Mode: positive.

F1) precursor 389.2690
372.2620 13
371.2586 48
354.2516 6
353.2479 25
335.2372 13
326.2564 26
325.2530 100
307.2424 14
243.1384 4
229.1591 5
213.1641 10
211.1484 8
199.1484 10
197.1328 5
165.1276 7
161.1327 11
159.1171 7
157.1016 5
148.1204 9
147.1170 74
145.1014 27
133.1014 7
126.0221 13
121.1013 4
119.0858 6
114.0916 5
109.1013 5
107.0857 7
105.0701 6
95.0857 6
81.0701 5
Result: The ion is C24H37O4+. Class: Steroids and steroid derivatives. Retention time: 4.6 min.
Peak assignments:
- 371.2586 C24H35O3+ (loss of H2O)
- 353.2479 C24H33O2+ (loss of 2 H2O)
- 335.2372 C24H31O+ (loss of 3 H2O)
- 325.2530 C23H33O+ (loss of CH2O2 + H2O)
- 307.2424 C23H31+ (loss of CH6O4)
- 243.1384 C16H19O2+ (loss of C8H18O2)
- 229.1591 C16H21O+ (loss of C8H16O3)
- 213.1641 C16H21+ (loss of C8H16O4)
- 211.1484 C16H19+ (loss of C8H18O4)
- 199.1484 C15H19+ (loss of C9H18O4)
- 197.1328 C15H17+ (loss of C9H20O4)
- 165.1276 C11H17O+
- 161.1327 C12H17+
- 159.1171 C12H15+
- 157.1016 C12H13+
- 147.1170 C11H15+
- 145.1014 C11H13+
- 119.0858 C9H11+
- 109.1013 C8H13+
- 107.0857 C8H11+
- 105.0701 C8H9+
- 95.0857 C7H11+
- 81.0701 C6H9+

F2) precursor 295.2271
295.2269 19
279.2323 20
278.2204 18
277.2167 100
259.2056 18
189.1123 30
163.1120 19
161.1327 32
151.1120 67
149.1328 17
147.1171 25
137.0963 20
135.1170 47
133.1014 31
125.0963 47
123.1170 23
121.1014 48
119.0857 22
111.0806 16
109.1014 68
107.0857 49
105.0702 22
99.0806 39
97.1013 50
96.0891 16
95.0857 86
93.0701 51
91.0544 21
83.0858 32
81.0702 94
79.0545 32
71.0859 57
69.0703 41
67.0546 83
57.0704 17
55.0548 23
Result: The ion is C18H31O3+. Retention time: 4.5 min.
Peak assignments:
- 295.2269 C18H31O3+ (precursor)
- 277.2167 C18H29O2+ (loss of H2O)
- 259.2056 C18H27O+ (loss of 2 H2O)
- 163.1120 C11H15O+ (loss of C7H16O2)
- 161.1327 C12H17+ (loss of C6H14O3)
- 151.1120 C10H15O+ (loss of C8H16O2)
- 149.1328 C11H17+ (loss of C7H14O3)
- 147.1171 C11H15+ (loss of C7H16O3)
- 137.0963 C9H13O+ (loss of C9H18O2)
- 125.0963 C8H13O+ (loss of C10H18O2)
- 123.1170 C9H15+ (loss of C9H16O3)
- 119.0857 C9H11+ (loss of C9H20O3)
- 111.0806 C7H11O+ (loss of C11H20O2)
- 109.1014 C8H13+ (loss of C10H18O3)
- 107.0857 C8H11+ (loss of C10H20O3)
- 105.0702 C8H9+ (loss of C10H22O3)
- 99.0806 C6H11O+ (loss of C12H20O2)
- 97.1013 C7H13+ (loss of C11H18O3)
- 95.0857 C7H11+
- 93.0701 C7H9+
- 91.0544 C7H7+
- 83.0858 C6H11+
- 81.0702 C6H9+
- 79.0545 C6H7+
- 71.0859 C5H11+
- 69.0703 C5H9+
- 67.0546 C5H7+
- 57.0704 C4H9+
- 55.0548 C4H7+

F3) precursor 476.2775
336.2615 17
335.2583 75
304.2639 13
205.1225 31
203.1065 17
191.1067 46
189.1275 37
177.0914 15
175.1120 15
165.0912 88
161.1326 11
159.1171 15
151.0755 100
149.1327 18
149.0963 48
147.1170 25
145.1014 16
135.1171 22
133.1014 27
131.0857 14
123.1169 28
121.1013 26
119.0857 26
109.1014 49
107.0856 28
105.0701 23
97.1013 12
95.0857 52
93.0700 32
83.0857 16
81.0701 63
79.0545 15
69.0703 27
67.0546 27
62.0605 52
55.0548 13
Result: [M+H]+ of LPE 18:3, C23H42NO7P (rule-based lipid annotation). Double-bond position and branching are not determined. Retention time: 4.7 min.
Peak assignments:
- 335.2583 C21H35O3+ (loss of C2H8NO4P)
- 304.2639 C20H34NO+ (loss of C3H9O6P)
- 205.1225 C13H17O2+
- 203.1065 C13H15O2+
- 191.1067 C12H15O2+
- 189.1275 C13H17O+
- 177.0914 C11H13O2+
- 175.1120 C12H15O+
- 165.0912 C10H13O2+
- 161.1326 C12H17+
- 159.1171 C12H15+
- 151.0755 C9H11O2+
- 149.1327 C11H17+
- 149.0963 C10H13O+
- 147.1170 C11H15+
- 145.1014 C11H13+
- 131.0857 C10H11+
- 123.1169 C9H15+
- 119.0857 C9H11+
- 109.1014 C8H13+
- 107.0856 C8H11+
- 105.0701 C8H9+
- 97.1013 C7H13+
- 95.0857 C7H11+
- 93.0700 C7H9+
- 83.0857 C6H11+
- 81.0701 C6H9+
- 79.0545 C6H7+
- 69.0703 C5H9+
- 67.0546 C5H7+
- 62.0605 C2H8NO+
- 55.0548 C4H7+

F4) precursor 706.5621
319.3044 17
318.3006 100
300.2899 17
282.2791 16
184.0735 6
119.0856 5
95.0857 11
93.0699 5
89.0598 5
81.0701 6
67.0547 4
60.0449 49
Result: Ion C42H76NO7+; neutral C42H75NO7, RDBE 6; structure open. Retention time: 4.6 min.
Peak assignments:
- 318.3006 C18H40NO3+
- 300.2899 C18H38NO2+
- 282.2791 C18H36NO+
- 119.0856 C9H11+
- 95.0857 C7H11+
- 93.0699 C7H9+
- 81.0701 C6H9+
- 67.0547 C5H7+
- 60.0449 C2H6NO+

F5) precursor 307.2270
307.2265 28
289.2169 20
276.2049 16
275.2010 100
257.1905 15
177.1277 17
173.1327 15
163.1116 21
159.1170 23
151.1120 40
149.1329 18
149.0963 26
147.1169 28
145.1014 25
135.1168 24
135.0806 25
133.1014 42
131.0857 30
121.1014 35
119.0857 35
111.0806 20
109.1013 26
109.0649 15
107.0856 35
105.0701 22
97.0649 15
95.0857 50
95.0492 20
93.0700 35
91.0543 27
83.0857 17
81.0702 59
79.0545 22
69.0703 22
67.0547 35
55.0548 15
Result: The ion is C19H31O3+. Retention time: 4.6 min.
Peak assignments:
- 307.2265 C19H31O3+ (precursor)
- 289.2169 C19H29O2+ (loss of H2O)
- 275.2010 C18H27O2+ (loss of CH4O)
- 257.1905 C18H25O+ (loss of CH6O2)
- 177.1277 C12H17O+ (loss of C7H14O2)
- 173.1327 C13H17+ (loss of C6H14O3)
- 163.1116 C11H15O+ (loss of C8H16O2)
- 159.1170 C12H15+ (loss of C7H16O3)
- 151.1120 C10H15O+ (loss of C9H16O2)
- 149.1329 C11H17+ (loss of C8H14O3)
- 149.0963 C10H13O+ (loss of C9H18O2)
- 147.1169 C11H15+ (loss of C8H16O3)
- 145.1014 C11H13+ (loss of C8H18O3)
- 135.0806 C9H11O+ (loss of C10H20O2)
- 131.0857 C10H11+ (loss of C9H20O3)
- 119.0857 C9H11+ (loss of C10H20O3)
- 111.0806 C7H11O+ (loss of C12H20O2)
- 109.1013 C8H13+ (loss of C11H18O3)
- 109.0649 C7H9O+ (loss of C12H22O2)
- 107.0856 C8H11+
- 105.0701 C8H9+
- 97.0649 C6H9O+
- 95.0857 C7H11+
- 95.0492 C6H7O+
- 93.0700 C7H9+
- 91.0543 C7H7+
- 83.0857 C6H11+
- 81.0702 C6H9+
- 79.0545 C6H7+
- 69.0703 C5H9+
- 67.0547 C5H7+
- 55.0548 C4H7+
Ranked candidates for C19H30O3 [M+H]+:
- 10% CCC=CCC1C(=O)C=CC1CCCCCCCC(=O)OC
- 90% not listed

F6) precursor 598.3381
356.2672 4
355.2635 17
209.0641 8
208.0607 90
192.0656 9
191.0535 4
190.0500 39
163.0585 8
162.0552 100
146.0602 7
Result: No confident match or formula. Retention time: 4.7 min.

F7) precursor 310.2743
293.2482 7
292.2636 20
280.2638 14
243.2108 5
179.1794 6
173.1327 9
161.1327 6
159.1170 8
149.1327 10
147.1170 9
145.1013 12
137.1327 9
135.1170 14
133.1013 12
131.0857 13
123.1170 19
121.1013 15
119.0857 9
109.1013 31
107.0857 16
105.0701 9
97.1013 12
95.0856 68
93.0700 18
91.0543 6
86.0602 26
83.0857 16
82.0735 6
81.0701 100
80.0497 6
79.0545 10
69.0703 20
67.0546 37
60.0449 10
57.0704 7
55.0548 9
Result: The ion is C19H36NO2+. Retention time: 4.6 min.
Peak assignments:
- 293.2482 C19H33O2+ (loss of NH3)
- 292.2636 C19H34NO+ (loss of H2O)
- 280.2638 C18H34NO+ (loss of CH2O)
- 243.2108 C18H27+ (loss of CH9NO2)
- 179.1794 C13H23+ (loss of C6H13NO2)
- 161.1327 C12H17+ (loss of C7H19NO2)
- 159.1170 C12H15+ (loss of C7H21NO2)
- 149.1327 C11H17+ (loss of C8H19NO2)
- 147.1170 C11H15+ (loss of C8H21NO2)
- 145.1013 C11H13+ (loss of C8H23NO2)
- 137.1327 C10H17+ (loss of C9H19NO2)
- 131.0857 C10H11+ (loss of C9H25NO2)
- 123.1170 C9H15+ (loss of C10H21NO2)
- 119.0857 C9H11+ (loss of C10H25NO2)
- 109.1013 C8H13+
- 107.0857 C8H11+
- 105.0701 C8H9+
- 97.1013 C7H13+
- 95.0856 C7H11+
- 93.0700 C7H9+
- 91.0543 C7H7+
- 83.0857 C6H11+
- 81.0701 C6H9+
- 79.0545 C6H7+
- 69.0703 C5H9+
- 67.0546 C5H7+
- 57.0704 C4H9+
- 55.0548 C4H7+

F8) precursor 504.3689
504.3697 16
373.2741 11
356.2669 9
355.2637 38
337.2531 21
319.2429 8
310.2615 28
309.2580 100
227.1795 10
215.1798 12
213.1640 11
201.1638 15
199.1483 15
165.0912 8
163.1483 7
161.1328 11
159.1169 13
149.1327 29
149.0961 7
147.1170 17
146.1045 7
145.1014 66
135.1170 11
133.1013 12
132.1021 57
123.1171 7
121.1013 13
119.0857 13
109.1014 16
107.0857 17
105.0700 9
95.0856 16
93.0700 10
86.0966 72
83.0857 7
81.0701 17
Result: The ion is C30H50NO5+. Retention time: 4.7 min.
Peak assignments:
- 504.3697 C30H50NO5+ (precursor)
- 373.2741 C24H37O3+ (loss of C6H13NO2)
- 355.2637 C24H35O2+ (loss of C6H15NO3)
- 309.2580 C23H33+ (loss of C7H17NO5)
- 227.1795 C17H23+
- 215.1798 C16H23+
- 213.1640 C16H21+
- 201.1638 C15H21+
- 199.1483 C15H19+
- 165.0912 C10H13O2+
- 163.1483 C12H19+
- 161.1328 C12H17+
- 159.1169 C12H15+
- 149.1327 C11H17+
- 149.0961 C10H13O+
- 147.1170 C11H15+
- 145.1014 C11H13+
- 132.1021 C6H14NO2+
- 123.1171 C9H15+
- 119.0857 C9H11+
- 109.1014 C8H13+
- 107.0857 C8H11+
- 105.0700 C8H9+
- 95.0856 C7H11+
- 93.0700 C7H9+
- 86.0966 C5H12N+
- 83.0857 C6H11+
- 81.0701 C6H9+

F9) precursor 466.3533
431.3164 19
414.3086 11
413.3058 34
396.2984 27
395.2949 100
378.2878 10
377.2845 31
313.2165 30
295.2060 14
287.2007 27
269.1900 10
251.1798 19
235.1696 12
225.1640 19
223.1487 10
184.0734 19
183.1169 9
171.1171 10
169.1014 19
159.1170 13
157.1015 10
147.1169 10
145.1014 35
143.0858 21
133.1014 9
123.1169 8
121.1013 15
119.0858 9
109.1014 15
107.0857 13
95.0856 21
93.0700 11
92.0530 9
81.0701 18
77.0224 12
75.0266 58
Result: Likely formula C27H44O5 ([M+NH4]+, ion C27H48NO5+). Class: Steroids and steroid derivatives. Retention time: 4.6 min.
Peak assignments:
- 431.3164 C27H43O4+ (loss of H2O + NH3)
- 413.3058 C27H41O3+ (loss of 2 H2O + NH3)
- 395.2949 C27H39O2+ (loss of H9NO3)
- 377.2845 C27H37O+ (loss of H11NO4)
- 251.1798 C19H23+
- 235.1696 C15H23O2+
- 225.1640 C17H21+
- 223.1487 C17H19+
- 184.0734 C9H12O4+•
- 183.1169 C14H15+
- 171.1171 C13H15+
- 169.1014 C13H13+
- 159.1170 C12H15+
- 157.1015 C12H13+
- 147.1169 C11H15+
- 145.1014 C11H13+
- 143.0858 C11H11+
- 123.1169 C9H15+
- 119.0858 C9H11+
- 109.1014 C8H13+
- 107.0857 C8H11+
- 95.0856 C7H11+
- 93.0700 C7H9+
- 81.0701 C6H9+
- 77.0224 C2H5O3+
Ranked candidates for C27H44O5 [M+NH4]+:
- 15% 3alpha,12alpha-Dihydroxy-7-oxo-5beta-cholestan-26-oic acid, CC(CCCC(C)C1CCC2C3C(=O)CC4CC(O)CCC4(C)C3CC(O)C12C)C(=O)O
- 4% CC1(C)CCC(C(C)(O)C2CCC3(O)C4=CCC5CC(O)C(O)CC5(C)C4CCC23C)O1
- 81% not listed

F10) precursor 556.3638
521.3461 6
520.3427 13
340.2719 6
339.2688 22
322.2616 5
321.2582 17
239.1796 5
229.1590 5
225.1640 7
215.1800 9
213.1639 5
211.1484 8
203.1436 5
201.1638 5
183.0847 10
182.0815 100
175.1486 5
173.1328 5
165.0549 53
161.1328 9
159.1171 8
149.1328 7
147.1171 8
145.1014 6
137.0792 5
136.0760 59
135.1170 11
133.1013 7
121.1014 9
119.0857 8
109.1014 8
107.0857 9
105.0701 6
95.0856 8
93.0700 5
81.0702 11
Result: Tyr-DCA, CC(CCC(=O)NC(Cc1ccc(O)cc1)C(=O)O)C1CCC2C3CCC4CC(O)CCC4(C)C3CC(O)C12C or a close isomer (C33H49NO6, [M+H]+). Retention time: 4.5 min.
Peak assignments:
- 520.3427 C33H46NO4+ (loss of 2 H2O)
- 339.2688 C24H35O+
- 321.2582 C24H33+
- 239.1796 C18H23+
- 229.1590 C16H21O+
- 225.1640 C17H21+
- 215.1800 C16H23+
- 213.1639 C16H21+
- 211.1484 C16H19+
- 203.1436 C14H19O+
- 201.1638 C15H21+
- 182.0815 C9H12NO3+
- 175.1486 C13H19+
- 173.1328 C13H17+
- 165.0549 C9H9O3+
- 161.1328 C12H17+
- 159.1171 C12H15+
- 149.1328 C11H17+
- 147.1171 C11H15+
- 145.1014 C11H13+
- 136.0760 C8H10NO+
- 119.0857 C9H11+
- 109.1014 C8H13+
- 107.0857 C8H11+
- 105.0701 C8H9+
- 95.0856 C7H11+
- 93.0700 C7H9+
- 81.0702 C6H9+
Ranked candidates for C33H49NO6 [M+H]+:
- 44% Tyr-DCA, CC(CCC(=O)NC(Cc1ccc(O)cc1)C(=O)O)C1CCC2C3CCC4CC(O)CCC4(C)C3CC(O)C12C
- 8% Tyr-CDCA, CC(CCC(=O)NC(Cc1ccc(O)cc1)C(=O)O)C1CCC2C3C(O)CC4CC(O)CCC4(C)C3CCC12C
- 48% not listed

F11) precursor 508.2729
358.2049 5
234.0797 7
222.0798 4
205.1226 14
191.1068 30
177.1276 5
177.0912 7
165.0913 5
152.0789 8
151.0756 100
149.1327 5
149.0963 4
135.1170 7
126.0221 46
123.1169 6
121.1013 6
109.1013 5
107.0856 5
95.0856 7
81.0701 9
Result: Likely formula C27H41NO6S ([M+H]+, ion C27H42NO6S+). Class: Prenol lipids. Retention time: 4.6 min.
Peak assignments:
- 358.2049 C18H32NO4S+ (loss of C9H10O2)
- 234.0797 C9H16NO4S+
- 222.0798 C8H16NO4S+
- 205.1226 C13H17O2+
- 191.1068 C12H15O2+
- 177.1276 C12H17O+
- 177.0912 C11H13O2+
- 165.0913 C10H13O2+
- 151.0756 C9H11O2+
- 149.1327 C11H17+
- 149.0963 C10H13O+
- 126.0221 C2H8NO3S+
- 123.1169 C9H15+
- 109.1013 C8H13+
- 107.0856 C8H11+
- 95.0856 C7H11+
- 81.0701 C6H9+
Ranked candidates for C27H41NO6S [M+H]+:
- 21% CC(=CCCC1(C)CCc2cc(O)c(C)c(C)c2O1)CCC=C(C)CCC(=O)NCCS(=O)(=O)O (in silico)
- 79% not listed

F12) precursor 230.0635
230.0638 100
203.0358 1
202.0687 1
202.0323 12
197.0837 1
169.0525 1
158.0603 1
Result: Likely formula C13H11NOS ([M+H]+, ion C13H12NOS+). Retention time: 4.5 min.
Peak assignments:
- 230.0638 C13H12NOS+ (precursor)
- 202.0687 C12H12NS+ (loss of CO)
- 202.0323 C11H8NOS+ (loss of C2H4)
- 158.0603 C10H8NO+ (loss of C3H4S)
Ranked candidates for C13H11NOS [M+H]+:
- 13% CCN1C(=O)c2cccc3c(S)ccc1c23 (in silico)
- 87% not listed

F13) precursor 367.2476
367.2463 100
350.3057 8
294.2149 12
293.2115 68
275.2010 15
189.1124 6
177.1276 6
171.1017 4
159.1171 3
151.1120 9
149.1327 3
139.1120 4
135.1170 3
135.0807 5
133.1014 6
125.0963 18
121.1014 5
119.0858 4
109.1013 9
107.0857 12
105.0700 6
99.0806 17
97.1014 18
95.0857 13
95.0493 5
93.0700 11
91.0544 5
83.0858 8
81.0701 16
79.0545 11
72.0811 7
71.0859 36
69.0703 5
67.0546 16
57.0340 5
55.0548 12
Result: The ion is C21H35O5+. Retention time: 4.6 min.
Peak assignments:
- 367.2463 C21H35O5+ (precursor)
- 293.2115 C18H29O3+ (loss of C3H6O2)
- 275.2010 C18H27O2+ (loss of C3H8O3)
- 189.1124 C9H17O4+ (loss of C12H18O)
- 177.1276 C12H17O+ (loss of C9H18O4)
- 171.1017 C9H15O3+ (loss of C12H20O2)
- 159.1171 C12H15+
- 151.1120 C10H15O+
- 149.1327 C11H17+
- 139.1120 C9H15O+
- 135.0807 C9H11O+
- 125.0963 C8H13O+
- 119.0858 C9H11+
- 109.1013 C8H13+
- 107.0857 C8H11+
- 105.0700 C8H9+
- 99.0806 C6H11O+
- 97.1014 C7H13+
- 95.0857 C7H11+
- 95.0493 C6H7O+
- 93.0700 C7H9+
- 91.0544 C7H7+
- 83.0858 C6H11+
- 81.0701 C6H9+
- 79.0545 C6H7+
- 71.0859 C5H11+
- 69.0703 C5H9+
- 67.0546 C5H7+
- 57.0340 C3H5O+
- 55.0548 C4H7+

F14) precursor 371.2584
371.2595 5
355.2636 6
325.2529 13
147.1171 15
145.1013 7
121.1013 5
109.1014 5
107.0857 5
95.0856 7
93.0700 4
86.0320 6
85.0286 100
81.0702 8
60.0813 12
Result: The ion is C24H35O3+. Class: Steroids and steroid derivatives. Possibly formed in the source. Retention time: 4.6 min.
Peak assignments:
- 371.2595 C24H35O3+ (precursor)
- 325.2529 C23H33O+ (loss of CH2O2)
- 147.1171 C11H15+
- 145.1013 C11H13+
- 109.1014 C8H13+
- 107.0857 C8H11+
- 95.0856 C7H11+
- 93.0700 C7H9+
- 85.0286 C4H5O2+
- 81.0702 C6H9+

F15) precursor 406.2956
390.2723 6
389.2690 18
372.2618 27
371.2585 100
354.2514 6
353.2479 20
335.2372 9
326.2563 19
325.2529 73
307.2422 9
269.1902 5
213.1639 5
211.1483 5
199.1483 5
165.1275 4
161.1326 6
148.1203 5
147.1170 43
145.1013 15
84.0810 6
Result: Likely formula C24H36O4 ([M+NH4]+, ion C24H40NO4+). Retention time: 4.6 min.
Peak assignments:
- 389.2690 C24H37O4+ (loss of NH3)
- 371.2585 C24H35O3+ (loss of H2O + NH3)
- 353.2479 C24H33O2+ (loss of 2 H2O + NH3)
- 335.2372 C24H31O+ (loss of H9NO3)
- 325.2529 C23H33O+ (loss of CH7NO3)
- 307.2422 C23H31+ (loss of CH9NO4)
- 213.1639 C16H21+ (loss of C8H19NO4)
- 211.1483 C16H19+ (loss of C8H21NO4)
- 199.1483 C15H19+
- 165.1275 C11H17O+
- 161.1326 C12H17+
- 147.1170 C11H15+
- 145.1013 C11H13+
Ranked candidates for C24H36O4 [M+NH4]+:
- 45% 3,12-Diketocholanic acid, CC(CCC(=O)O)C1CCC2C3CCC4CC(=O)CCC4(C)C3CC(=O)C12C
- 7% 3,7-Diketocholanic acid, CC(CCC(=O)O)C1CCC2C3C(=O)CC4CC(=O)CCC4(C)C3CCC12C
- 48% not listed

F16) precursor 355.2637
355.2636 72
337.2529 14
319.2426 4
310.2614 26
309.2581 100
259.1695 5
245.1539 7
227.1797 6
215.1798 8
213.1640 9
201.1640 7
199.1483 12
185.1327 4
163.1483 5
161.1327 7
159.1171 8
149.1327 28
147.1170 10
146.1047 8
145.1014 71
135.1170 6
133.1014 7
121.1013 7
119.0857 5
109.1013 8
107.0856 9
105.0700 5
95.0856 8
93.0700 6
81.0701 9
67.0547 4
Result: The ion is C24H35O2+. Retention time: 4.5 min.
Peak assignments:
- 355.2636 C24H35O2+ (precursor)
- 337.2529 C24H33O+ (loss of H2O)
- 319.2426 C24H31+ (loss of 2 H2O)
- 309.2581 C23H33+ (loss of CH2O2)
- 259.1695 C17H23O2+ (loss of C7H12)
- 245.1539 C16H21O2+ (loss of C8H14)
- 227.1797 C17H23+ (loss of C7H12O2)
- 215.1798 C16H23+ (loss of C8H12O2)
- 213.1640 C16H21+ (loss of C8H14O2)
- 201.1640 C15H21+ (loss of C9H14O2)
- 199.1483 C15H19+ (loss of C9H16O2)
- 185.1327 C14H17+ (loss of C10H18O2)
- 163.1483 C12H19+ (loss of C12H16O2)
- 161.1327 C12H17+ (loss of C12H18O2)
- 159.1171 C12H15+ (loss of C12H20O2)
- 149.1327 C11H17+
- 147.1170 C11H15+
- 145.1014 C11H13+
- 119.0857 C9H11+
- 109.1013 C8H13+
- 107.0856 C8H11+
- 105.0700 C8H9+
- 95.0856 C7H11+
- 93.0700 C7H9+
- 81.0701 C6H9+
- 67.0547 C5H7+

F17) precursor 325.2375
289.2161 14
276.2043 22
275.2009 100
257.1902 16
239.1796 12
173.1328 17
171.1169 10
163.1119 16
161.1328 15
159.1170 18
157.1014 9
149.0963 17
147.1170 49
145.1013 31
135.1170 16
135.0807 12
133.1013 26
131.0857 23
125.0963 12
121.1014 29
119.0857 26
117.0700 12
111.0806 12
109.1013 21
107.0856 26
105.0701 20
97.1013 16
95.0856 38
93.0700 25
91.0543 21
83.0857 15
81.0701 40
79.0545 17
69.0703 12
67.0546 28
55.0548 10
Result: The ion is C19H33O4+. Retention time: 4.6 min.
Peak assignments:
- 289.2161 C19H29O2+ (loss of 2 H2O)
- 275.2009 C18H27O2+ (loss of CH6O2)
- 257.1902 C18H25O+ (loss of CH8O3)
- 239.1796 C18H23+ (loss of CH10O4)
- 173.1328 C13H17+ (loss of C6H16O4)
- 171.1169 C13H15+ (loss of C6H18O4)
- 163.1119 C11H15O+ (loss of C8H18O3)
- 161.1328 C12H17+ (loss of C7H16O4)
- 159.1170 C12H15+ (loss of C7H18O4)
- 157.1014 C12H13+ (loss of C7H20O4)
- 149.0963 C10H13O+ (loss of C9H20O3)
- 147.1170 C11H15+ (loss of C8H18O4)
- 145.1013 C11H13+ (loss of C8H20O4)
- 135.0807 C9H11O+ (loss of C10H22O3)
- 131.0857 C10H11+ (loss of C9H22O4)
- 125.0963 C8H13O+
- 119.0857 C9H11+
- 117.0700 C9H9+
- 111.0806 C7H11O+
- 109.1013 C8H13+
- 107.0856 C8H11+
- 105.0701 C8H9+
- 97.1013 C7H13+
- 95.0856 C7H11+
- 93.0700 C7H9+
- 91.0543 C7H7+
- 83.0857 C6H11+
- 81.0701 C6H9+
- 79.0545 C6H7+
- 69.0703 C5H9+
- 67.0546 C5H7+
- 55.0548 C4H7+

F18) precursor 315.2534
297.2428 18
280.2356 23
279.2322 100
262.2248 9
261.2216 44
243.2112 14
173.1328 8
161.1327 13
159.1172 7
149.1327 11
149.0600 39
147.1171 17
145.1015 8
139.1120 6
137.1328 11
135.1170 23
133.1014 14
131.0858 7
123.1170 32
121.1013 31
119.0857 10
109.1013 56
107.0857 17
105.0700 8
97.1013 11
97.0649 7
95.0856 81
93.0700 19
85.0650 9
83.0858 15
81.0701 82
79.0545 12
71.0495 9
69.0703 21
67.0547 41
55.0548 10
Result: Likely formula C18H34O4 ([M+H]+, ion C18H35O4+). Retention time: 4.5 min.
Peak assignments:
- 297.2428 C18H33O3+ (loss of H2O)
- 279.2322 C18H31O2+ (loss of 2 H2O)
- 261.2216 C18H29O+ (loss of 3 H2O)
- 243.2112 C18H27+ (loss of H8O4)
- 173.1328 C13H17+ (loss of C5H18O4)
- 161.1327 C12H17+ (loss of C6H18O4)
- 159.1172 C12H15+ (loss of C6H20O4)
- 149.1327 C11H17+ (loss of C7H18O4)
- 147.1171 C11H15+ (loss of C7H20O4)
- 145.1015 C11H13+ (loss of C7H22O4)
- 139.1120 C9H15O+ (loss of C9H20O3)
- 137.1328 C10H17+ (loss of C8H18O4)
- 131.0858 C10H11+ (loss of C8H24O4)
- 123.1170 C9H15+ (loss of C9H20O4)
- 119.0857 C9H11+ (loss of C9H24O4)
- 109.1013 C8H13+
- 107.0857 C8H11+
- 105.0700 C8H9+
- 97.1013 C7H13+
- 97.0649 C6H9O+
- 95.0856 C7H11+
- 93.0700 C7H9+
- 85.0650 C5H9O+
- 83.0858 C6H11+
- 81.0701 C6H9+
- 79.0545 C6H7+
- 71.0495 C4H7O+
- 69.0703 C5H9+
- 67.0547 C5H7+
- 55.0548 C4H7+
Ranked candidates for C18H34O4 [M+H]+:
- 10% 18-hydroxy-(9,10)-epoxy-octadecanoate, O=C(O)CCCCCCCC1OC1CCCCCCCCO
- 90% not listed

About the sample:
Organism: Mus musculus
Acquired on: Q Exactive
Preparation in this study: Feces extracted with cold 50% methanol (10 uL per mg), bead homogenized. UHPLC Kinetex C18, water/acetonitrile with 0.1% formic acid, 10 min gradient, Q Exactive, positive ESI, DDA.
Sample: material: feces; method: C18 positive mode DDA Q Exactive
Study: Maternal Infant Mouse Antibiotics
